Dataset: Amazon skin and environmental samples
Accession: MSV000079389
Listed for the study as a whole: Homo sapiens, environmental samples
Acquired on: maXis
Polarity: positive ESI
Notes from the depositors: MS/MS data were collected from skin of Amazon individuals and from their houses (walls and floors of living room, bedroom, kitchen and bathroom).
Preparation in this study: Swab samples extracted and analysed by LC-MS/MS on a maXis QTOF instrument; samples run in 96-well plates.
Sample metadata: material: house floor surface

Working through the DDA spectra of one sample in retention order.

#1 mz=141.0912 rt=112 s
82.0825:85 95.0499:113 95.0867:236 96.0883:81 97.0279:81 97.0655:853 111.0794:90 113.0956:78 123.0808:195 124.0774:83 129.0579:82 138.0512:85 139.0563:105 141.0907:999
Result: The ion is C8H13O2+.

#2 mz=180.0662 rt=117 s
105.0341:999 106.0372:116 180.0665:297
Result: The ion is C9H10NO3+.

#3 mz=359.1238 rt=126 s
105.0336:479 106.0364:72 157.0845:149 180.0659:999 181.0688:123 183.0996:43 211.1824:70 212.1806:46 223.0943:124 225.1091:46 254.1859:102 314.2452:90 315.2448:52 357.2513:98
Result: Fragments: 180.0659 C9H10NO3+, 105.0336 C7H5O+. The ion is C18H19N2O6+.

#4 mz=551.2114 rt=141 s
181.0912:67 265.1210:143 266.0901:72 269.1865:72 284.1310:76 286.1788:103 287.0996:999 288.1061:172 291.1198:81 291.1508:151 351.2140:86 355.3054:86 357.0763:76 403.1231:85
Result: The ion is C26H32N4NaO8+. This ion alone may not settle the call.

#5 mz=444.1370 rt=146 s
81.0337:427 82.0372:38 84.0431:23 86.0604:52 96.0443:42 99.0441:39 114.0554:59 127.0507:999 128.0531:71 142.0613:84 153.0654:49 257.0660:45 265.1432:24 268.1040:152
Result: Fragments: 142.0613 C5H8N3O2+, 127.0507 C5H7N2O2+, 81.0337 C5H5O+. Likely formula C16H21N5O10 ([M+H]+, ion C16H22N5O10+).
Possible structures for C16H21N5O10 [M+H]+ (probability): Cc1cn(C2CC(N=[N+]=[N-])C(COC3OC(C(=O)O)C(O)C(O)C3O)O2)c(=O)[nH]c1=O, p=35% | Cc1cn(C2CC(N=[N+]=[N-])C(COC(=O)C(O)C(O)C(O)C(O)C=O)O2)c(=O)[nH]c1=O, p=9% | none of these, p=56%

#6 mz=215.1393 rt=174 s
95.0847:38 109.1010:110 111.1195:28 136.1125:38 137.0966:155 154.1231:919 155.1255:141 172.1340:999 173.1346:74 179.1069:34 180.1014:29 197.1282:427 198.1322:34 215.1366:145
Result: Assigned ions: 197.1282 C10H17N2O2+, 172.1340 C9H18NO2+, 154.1231 C9H16NO+, 137.0966 C9H13O+, 109.1010 C8H13+. The ion is C10H19N2O3+.

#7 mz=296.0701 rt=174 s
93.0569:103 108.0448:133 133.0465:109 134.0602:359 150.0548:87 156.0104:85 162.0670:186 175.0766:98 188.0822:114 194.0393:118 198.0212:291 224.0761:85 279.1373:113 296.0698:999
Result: [M+H]+ of C12H13N3O4S: Acetyl-sulfamethoxazole, CC(=O)Nc1ccc(S(=O)(=O)Nc2cc(C)on2)cc1.
Possible structures for C12H13N3O4S [M+H]+ (probability): Acetyl-sulfamethoxazole, CC(=O)Nc1ccc(S(=O)(=O)Nc2cc(C)on2)cc1, p=100% | none of these, p=0%

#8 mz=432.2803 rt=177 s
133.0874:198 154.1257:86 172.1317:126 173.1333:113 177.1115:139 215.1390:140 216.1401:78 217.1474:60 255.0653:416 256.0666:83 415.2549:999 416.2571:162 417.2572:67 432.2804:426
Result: The ion is C18H42NO10+. This ion alone may not settle the call.
